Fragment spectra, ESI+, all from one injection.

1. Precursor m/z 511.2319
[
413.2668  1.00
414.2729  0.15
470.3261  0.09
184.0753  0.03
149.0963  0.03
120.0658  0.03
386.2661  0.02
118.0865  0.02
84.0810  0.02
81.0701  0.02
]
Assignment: C24H40NaO8S+; most likely C24H40O8S as [M+Na]+. No structure assigned. Confidence 0.96. RT 4.3 min.
Assigned peaks: 413.2668 = C24H38NaO4+ (loss of H2O4S)

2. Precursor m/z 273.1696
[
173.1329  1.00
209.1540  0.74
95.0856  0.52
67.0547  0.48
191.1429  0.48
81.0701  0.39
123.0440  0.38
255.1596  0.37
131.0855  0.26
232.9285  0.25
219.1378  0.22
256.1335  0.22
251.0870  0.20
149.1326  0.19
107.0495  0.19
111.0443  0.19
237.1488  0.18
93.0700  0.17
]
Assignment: Best ion formula, uncertain: C14H25O5+. Confidence 0.79. RT 3.2 min.
Assigned peaks: 255.1596 = C14H23O4+ (loss of H2O) | 237.1488 = C14H21O3+ (loss of 2 H2O) | 219.1378 = C14H19O2+ (loss of 3 H2O) | 209.1540 = C13H21O2+ (loss of CH2O2 + H2O) | 191.1429 = C13H19O+ (loss of CH6O4) | 173.1329 = C13H17+ | 149.1326 = C11H17+ | 131.0855 = C10H11+ | 123.0440 = C7H7O2+ | 111.0443 = C6H7O2+ | 107.0495 = C7H7O+ | 95.0856 = C7H11+ | 93.0700 = C7H9+ | 81.0701 = C6H9+ | 67.0547 = C5H7+

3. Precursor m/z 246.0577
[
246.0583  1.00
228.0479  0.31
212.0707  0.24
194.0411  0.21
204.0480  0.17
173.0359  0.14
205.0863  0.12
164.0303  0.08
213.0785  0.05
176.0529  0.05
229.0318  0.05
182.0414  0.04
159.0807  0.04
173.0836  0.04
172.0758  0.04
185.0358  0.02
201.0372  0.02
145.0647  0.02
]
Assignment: C13H12NO2S+; most likely C13H11NO2S as [M+H]+. No structure assigned. Confidence 0.91. RT 3.8 min.
Assigned peaks: 246.0583 = C13H12NO2S+ precursor | 229.0318 = C13H9O2S+ (loss of NH3) | 228.0479 = C13H10NOS+ (loss of H2O) | 213.0785 = C13H11NO2+• | 212.0707 = C13H10NO2+ (loss of H2S) | 204.0480 = C11H10NOS+ (loss of C2H2O) | 201.0372 = C12H9OS+ (loss of CH3NO) | 176.0529 = C10H10NS+ (loss of C3H2O2) | 173.0836 = C11H11NO+• | 172.0758 = C11H10NO+ (loss of C2H2OS) | 159.0807 = C11H11O+ (loss of C2HNOS) | 145.0647 = C10H9O+

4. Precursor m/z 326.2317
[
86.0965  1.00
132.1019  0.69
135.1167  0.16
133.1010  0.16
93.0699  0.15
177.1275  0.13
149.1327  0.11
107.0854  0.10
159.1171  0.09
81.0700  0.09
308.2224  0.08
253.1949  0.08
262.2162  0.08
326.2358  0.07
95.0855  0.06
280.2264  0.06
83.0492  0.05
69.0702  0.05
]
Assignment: Level 3: related to the [M+H]+ ion of JA-L-Ile, CCC=CCC1C(=O)CCC1CC(=O)NC(C(=O)O)C(C)CC, with +H2 (+2.0157 Da). (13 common, 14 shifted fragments) Likely C18H31NO4, observed as [M+H]+. The scaffold is a hypothesis. RT 4.5 min.
Assigned peaks: 326.2358 = C18H32NO4+ precursor | 308.2224 = C18H30NO3+ (loss of H2O) | 280.2264 = C17H30NO2+ (loss of CH2O2) | 262.2162 = C17H28NO+ (loss of CH2O2 + H2O) | 177.1275 = C12H17O+ | 149.1327 = C11H17+ | 135.1167 = C10H15+ | 133.1010 = C10H13+ | 132.1019 = C6H14NO2+ | 107.0854 = C8H11+ | 95.0855 = C7H11+ | 93.0699 = C7H9+ | 86.0965 = C5H12N+ | 83.0492 = C5H7O+ | 81.0700 = C6H9+ | 69.0702 = C5H9+

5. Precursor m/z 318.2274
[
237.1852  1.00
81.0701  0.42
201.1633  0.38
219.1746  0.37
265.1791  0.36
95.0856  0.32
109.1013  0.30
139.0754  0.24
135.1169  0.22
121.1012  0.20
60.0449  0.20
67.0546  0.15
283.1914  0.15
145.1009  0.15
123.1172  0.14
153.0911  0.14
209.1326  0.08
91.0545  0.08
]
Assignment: C16H32NO5+; most likely C16H28O5 as [M+NH4]+. No structure assigned. Confidence 0.97. RT 4.6 min.
Assigned peaks: 283.1914 = C16H27O4+ (loss of H2O + NH3) | 265.1791 = C16H25O3+ (loss of 2 H2O + NH3) | 237.1852 = C15H25O2+ (loss of CH7NO3) | 219.1746 = C15H23O+ (loss of CH9NO4) | 201.1633 = C15H21+ | 153.0911 = C9H13O2+ | 145.1009 = C11H13+ | 139.0754 = C8H11O2+ | 135.1169 = C10H15+ | 123.1172 = C9H15+ | 121.1012 = C9H13+ | 109.1013 = C8H13+ | 95.0856 = C7H11+ | 91.0545 = C7H7+ | 81.0701 = C6H9+ | 67.0546 = C5H7+

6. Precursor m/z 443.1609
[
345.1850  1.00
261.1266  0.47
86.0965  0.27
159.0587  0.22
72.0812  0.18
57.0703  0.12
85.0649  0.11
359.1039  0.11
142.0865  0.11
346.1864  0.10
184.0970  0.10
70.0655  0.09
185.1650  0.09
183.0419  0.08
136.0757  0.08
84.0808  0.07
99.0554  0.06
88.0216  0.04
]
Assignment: C16H32N2O8PS+; most likely C16H31N2O8PS as [M+H]+. No structure assigned. Class: Carboxylic acids and derivatives. Confidence 0.90. RT 3.3 min.
Assigned peaks: 359.1039 = C11H24N2O7PS+ (loss of C5H8O) | 345.1850 = C16H29N2O4S+ (loss of H3PO4) | 185.1650 = C10H21N2O+ | 184.0970 = C9H14NO3+ | 183.0419 = C5H12O5P+ | 159.0587 = C6H11N2OS+ | 142.0865 = C7H12NO2+ | 136.0757 = C8H10NO+ | 99.0554 = C4H7N2O+ | 86.0965 = C5H12N+ | 85.0649 = C5H9O+ | 84.0808 = C5H10N+ | 72.0812 = C4H10N+ | 70.0655 = C4H8N+ | 57.0703 = C4H9+

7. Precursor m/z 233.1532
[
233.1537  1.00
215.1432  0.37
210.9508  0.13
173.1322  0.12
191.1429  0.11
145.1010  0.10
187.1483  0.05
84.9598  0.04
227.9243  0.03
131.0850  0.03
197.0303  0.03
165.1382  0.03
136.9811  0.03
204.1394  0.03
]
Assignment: The ion is C15H21O2+. Confidence 1.00. RT 4.3 min.
Assigned peaks: 233.1537 = C15H21O2+ precursor | 215.1432 = C15H19O+ (loss of H2O) | 191.1429 = C13H19O+ (loss of C2H2O) | 187.1483 = C14H19+ (loss of CH2O2) | 173.1322 = C13H17+ (loss of C2H4O2) | 145.1010 = C11H13+ (loss of C4H8O2) | 131.0850 = C10H11+

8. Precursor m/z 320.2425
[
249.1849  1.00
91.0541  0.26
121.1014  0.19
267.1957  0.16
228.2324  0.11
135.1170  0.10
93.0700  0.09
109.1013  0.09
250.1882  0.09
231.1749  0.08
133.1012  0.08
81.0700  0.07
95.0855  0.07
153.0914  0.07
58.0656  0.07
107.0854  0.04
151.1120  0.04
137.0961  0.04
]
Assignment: C16H34NO5+; most likely C16H30O5 as [M+NH4]+. No structure assigned. Confidence 0.97. RT 4.4 min.
Assigned peaks: 267.1957 = C16H27O3+ (loss of 2 H2O + NH3) | 249.1849 = C16H25O2+ (loss of H9NO3) | 231.1749 = C16H23O+ (loss of H11NO4) | 228.2324 = C14H30NO+ (loss of C2H4O4) | 153.0914 = C9H13O2+ | 151.1120 = C10H15O+ | 137.0961 = C9H13O+ | 135.1170 = C10H15+ | 133.1012 = C10H13+ | 121.1014 = C9H13+ | 109.1013 = C8H13+ | 107.0854 = C8H11+ | 95.0855 = C7H11+ | 93.0700 = C7H9+ | 91.0541 = C7H7+ | 81.0700 = C6H9+

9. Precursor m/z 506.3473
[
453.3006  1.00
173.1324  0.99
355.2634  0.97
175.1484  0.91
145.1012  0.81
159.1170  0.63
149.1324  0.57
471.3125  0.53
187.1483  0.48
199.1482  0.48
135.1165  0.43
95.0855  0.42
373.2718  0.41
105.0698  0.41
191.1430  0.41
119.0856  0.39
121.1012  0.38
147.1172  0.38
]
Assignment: The ion is C29H48NO6+. Confidence 1.00. RT 4.2 min.
Assigned peaks: 471.3125 = C29H43O5+ (loss of H2O + NH3) | 453.3006 = C29H41O4+ (loss of 2 H2O + NH3) | 355.2634 = C24H35O2+ | 199.1482 = C15H19+ | 191.1430 = C13H19O+ | 187.1483 = C14H19+ | 175.1484 = C13H19+ | 173.1324 = C13H17+ | 159.1170 = C12H15+ | 149.1324 = C11H17+ | 147.1172 = C11H15+ | 145.1012 = C11H13+ | 135.1165 = C10H15+ | 121.1012 = C9H13+ | 119.0856 = C9H11+ | 105.0698 = C8H9+ | 95.0855 = C7H11+

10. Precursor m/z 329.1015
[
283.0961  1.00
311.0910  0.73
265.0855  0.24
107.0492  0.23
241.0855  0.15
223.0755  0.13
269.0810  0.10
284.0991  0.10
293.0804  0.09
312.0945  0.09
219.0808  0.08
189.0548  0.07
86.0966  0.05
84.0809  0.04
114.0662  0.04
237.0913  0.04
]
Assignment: The ion is C18H17O6+. Confidence 1.00. RT 3.2 min.
Assigned peaks: 311.0910 = C18H15O5+ (loss of H2O) | 293.0804 = C18H13O4+ (loss of 2 H2O) | 283.0961 = C17H15O4+ (loss of CH2O2) | 269.0810 = C16H13O4+ (loss of C2H4O2) | 265.0855 = C17H13O3+ (loss of CH2O2 + H2O) | 241.0855 = C15H13O3+ (loss of C3H4O3) | 237.0913 = C16H13O2+ (loss of C2H4O4) | 223.0755 = C15H11O2+ | 219.0808 = C16H11O+ | 189.0548 = C11H9O3+ | 107.0492 = C7H7O+

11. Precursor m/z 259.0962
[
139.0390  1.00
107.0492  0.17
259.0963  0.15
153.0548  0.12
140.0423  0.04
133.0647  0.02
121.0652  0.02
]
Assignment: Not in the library, but it fragments like Equol (Oc1ccc(C2COc3cc(O)ccc3C2)cc1) offset by +15.9949 = +O. 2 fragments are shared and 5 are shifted. Ion C15H15O4+, neutral C15H14O4. The scaffold is a hypothesis. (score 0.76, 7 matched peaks). RT 3.5 min.
Assigned peaks: 259.0963 = C15H15O4+ precursor | 153.0548 = C8H9O3+ | 139.0390 = C7H7O3+ | 133.0647 = C9H9O+ | 121.0652 = C8H9O+ | 107.0492 = C7H7O+

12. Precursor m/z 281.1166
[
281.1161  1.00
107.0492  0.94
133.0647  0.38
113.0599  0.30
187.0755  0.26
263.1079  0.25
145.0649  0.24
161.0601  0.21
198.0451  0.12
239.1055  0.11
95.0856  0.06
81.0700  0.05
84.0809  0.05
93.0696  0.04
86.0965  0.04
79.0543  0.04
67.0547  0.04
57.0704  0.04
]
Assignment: The ion is C18H17O3+. Confidence 1.00. RT 3.2 min.
Assigned peaks: 281.1161 = C18H17O3+ precursor | 263.1079 = C18H15O2+ (loss of H2O) | 187.0755 = C12H11O2+ (loss of C6H6O) | 161.0601 = C10H9O2+ | 145.0649 = C10H9O+ | 133.0647 = C9H9O+ | 113.0599 = C6H9O2+ | 107.0492 = C7H7O+ | 95.0856 = C7H11+ | 93.0696 = C7H9+ | 81.0700 = C6H9+

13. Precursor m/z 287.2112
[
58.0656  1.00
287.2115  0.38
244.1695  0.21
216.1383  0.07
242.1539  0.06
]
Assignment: Level 4: C18H26N2O | [M+H]+. RT 4.0 min.
Assigned peaks: 287.2115 = C18H27N2O+ precursor | 244.1695 = C16H22NO+ (loss of C2H5N) | 242.1539 = C16H20NO+ (loss of C2H7N) | 216.1383 = C14H18NO+ (loss of C4H9N) | 58.0656 = C3H8N+

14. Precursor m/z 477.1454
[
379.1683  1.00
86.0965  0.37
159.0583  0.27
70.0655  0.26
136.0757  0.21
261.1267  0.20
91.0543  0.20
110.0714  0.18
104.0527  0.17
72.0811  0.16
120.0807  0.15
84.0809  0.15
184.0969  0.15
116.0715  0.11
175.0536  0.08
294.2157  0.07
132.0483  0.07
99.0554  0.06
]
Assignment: C19H30N2O8PS+; most likely C19H29N2O8PS as [M+H]+. No structure assigned. Confidence 0.93. RT 3.4 min.
Candidates for C19H29N2O8PS [M+H]+, with the chance of each: CC(C)(COP(=O)(O)O)C(O)C(=O)NCCC(=O)NCCSC(=O)Cc1ccccc1 (in silico): 0.22 | other: 0.78
Assigned peaks: 379.1683 = C19H27N2O4S+ (loss of H3PO4) | 184.0969 = C9H14NO3+ | 159.0583 = C6H11N2OS+ | 136.0757 = C8H10NO+ | 132.0483 = C5H10NOS+ | 120.0807 = C8H10N+ | 116.0715 = C5H10NO2+ | 104.0527 = C4H10NS+ | 99.0554 = C4H7N2O+ | 91.0543 = C7H7+ | 86.0965 = C5H12N+ | 84.0809 = C5H10N+ | 72.0811 = C4H10N+ | 70.0655 = C4H8N+

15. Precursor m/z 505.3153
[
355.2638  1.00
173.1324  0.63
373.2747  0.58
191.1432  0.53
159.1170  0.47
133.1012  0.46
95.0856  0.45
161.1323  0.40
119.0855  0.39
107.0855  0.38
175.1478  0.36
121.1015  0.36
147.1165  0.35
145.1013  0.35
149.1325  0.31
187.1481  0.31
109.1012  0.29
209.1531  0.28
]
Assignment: The ion is C29H45O7+. Confidence 0.98. RT 4.5 min.
Assigned peaks: 373.2747 = C24H37O3+ | 355.2638 = C24H35O2+ | 209.1531 = C13H21O2+ | 191.1432 = C13H19O+ | 187.1481 = C14H19+ | 175.1478 = C13H19+ | 173.1324 = C13H17+ | 161.1323 = C12H17+ | 159.1170 = C12H15+ | 149.1325 = C11H17+ | 147.1165 = C11H15+ | 145.1013 = C11H13+ | 133.1012 = C10H13+ | 121.1015 = C9H13+ | 119.0855 = C9H11+ | 109.1012 = C8H13+ | 107.0855 = C8H11+ | 95.0856 = C7H11+

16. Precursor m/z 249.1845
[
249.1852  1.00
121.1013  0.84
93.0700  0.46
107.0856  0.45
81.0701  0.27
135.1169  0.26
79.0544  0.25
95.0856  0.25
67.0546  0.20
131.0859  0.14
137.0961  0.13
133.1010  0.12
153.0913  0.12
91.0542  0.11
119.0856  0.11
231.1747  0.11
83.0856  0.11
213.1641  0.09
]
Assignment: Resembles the [M+H-H2O]+ spectrum of FA 18:3;O (m/z 277.2162); the precursor differs by -C2H4. 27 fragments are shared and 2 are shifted. That gives C16H25O2+. The formula is firmer than the structure. RT 4.4 min.
Assigned peaks: 249.1852 = C16H25O2+ precursor | 135.1169 = C10H15+ | 133.1010 = C10H13+ | 131.0859 = C10H11+ | 121.1013 = C9H13+ | 119.0856 = C9H11+ | 107.0856 = C8H11+ | 95.0856 = C7H11+ | 93.0700 = C7H9+ | 91.0542 = C7H7+ | 83.0856 = C6H11+ | 81.0701 = C6H9+ | 79.0544 = C6H7+ | 67.0546 = C5H7+

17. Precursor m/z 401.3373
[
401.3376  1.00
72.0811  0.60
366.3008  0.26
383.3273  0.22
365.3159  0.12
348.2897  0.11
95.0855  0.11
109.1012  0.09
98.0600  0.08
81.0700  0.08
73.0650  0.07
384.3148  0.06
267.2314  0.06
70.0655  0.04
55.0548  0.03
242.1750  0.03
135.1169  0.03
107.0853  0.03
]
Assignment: C22H45N2O4+; most likely C22H44N2O4 as [M+H]+. No structure assigned. Confidence 0.96. RT 4.2 min.
Assigned peaks: 401.3376 = C22H45N2O4+ precursor | 383.3273 = C22H43N2O3+ (loss of H2O) | 366.3008 = C22H40NO3+ (loss of H2O + NH3) | 365.3159 = C22H41N2O2+ (loss of 2 H2O) | 348.2897 = C22H38NO2+ (loss of 2 H2O + NH3) | 267.2314 = C17H31O2+ | 242.1750 = C13H24NO3+ | 135.1169 = C10H15+ | 109.1012 = C8H13+ | 107.0853 = C8H11+ | 98.0600 = C5H8NO+ | 95.0855 = C7H11+ | 81.0700 = C6H9+ | 73.0650 = C4H9O+ | 72.0811 = C4H10N+ | 70.0655 = C4H8N+ | 55.0548 = C4H7+

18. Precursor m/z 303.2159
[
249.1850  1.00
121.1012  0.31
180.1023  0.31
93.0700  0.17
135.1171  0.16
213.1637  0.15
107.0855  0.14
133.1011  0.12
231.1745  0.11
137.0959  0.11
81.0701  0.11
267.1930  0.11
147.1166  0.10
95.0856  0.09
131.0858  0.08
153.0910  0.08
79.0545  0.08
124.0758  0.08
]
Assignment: C16H31O5+; most likely C16H30O5 as [M+H]+. No structure assigned. Class: Fatty Acyls. Confidence 0.99. RT 4.4 min.
Assigned peaks: 249.1850 = C16H25O2+ (loss of 3 H2O) | 231.1745 = C16H23O+ (loss of H8O4) | 213.1637 = C16H21+ (loss of H10O5) | 153.0910 = C9H13O2+ | 147.1166 = C11H15+ | 137.0959 = C9H13O+ | 135.1171 = C10H15+ | 133.1011 = C10H13+ | 131.0858 = C10H11+ | 121.1012 = C9H13+ | 107.0855 = C8H11+ | 95.0856 = C7H11+ | 93.0700 = C7H9+ | 81.0701 = C6H9+ | 79.0545 = C6H7+

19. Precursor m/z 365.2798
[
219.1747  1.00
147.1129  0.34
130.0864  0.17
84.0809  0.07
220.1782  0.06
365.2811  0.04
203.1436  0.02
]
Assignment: C21H37N2O3+; most likely C21H36N2O3 as [M+H]+. No structure assigned. Confidence 0.99. RT 3.6 min.
Candidates for C21H36N2O3 [M+H]+, with the chance of each: CC(C)(C)c1cc(CNCCCCC(N)C(=O)O)cc(C(C)(C)C)c1O (in silico): 0.20 | other: 0.80
Assigned peaks: 365.2811 = C21H37N2O3+ precursor | 219.1747 = C15H23O+ | 147.1129 = C6H15N2O2+ | 130.0864 = C6H12NO2+ | 84.0809 = C5H10N+

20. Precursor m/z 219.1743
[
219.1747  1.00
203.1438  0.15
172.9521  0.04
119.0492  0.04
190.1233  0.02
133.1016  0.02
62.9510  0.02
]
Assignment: The ion is C15H23O+. Confidence 0.98. RT 4.1 min.
Assigned peaks: 219.1747 = C15H23O+ precursor | 203.1438 = C14H19O+ (loss of CH4) | 133.1016 = C10H13+ (loss of C5H10O) | 119.0492 = C8H7O+
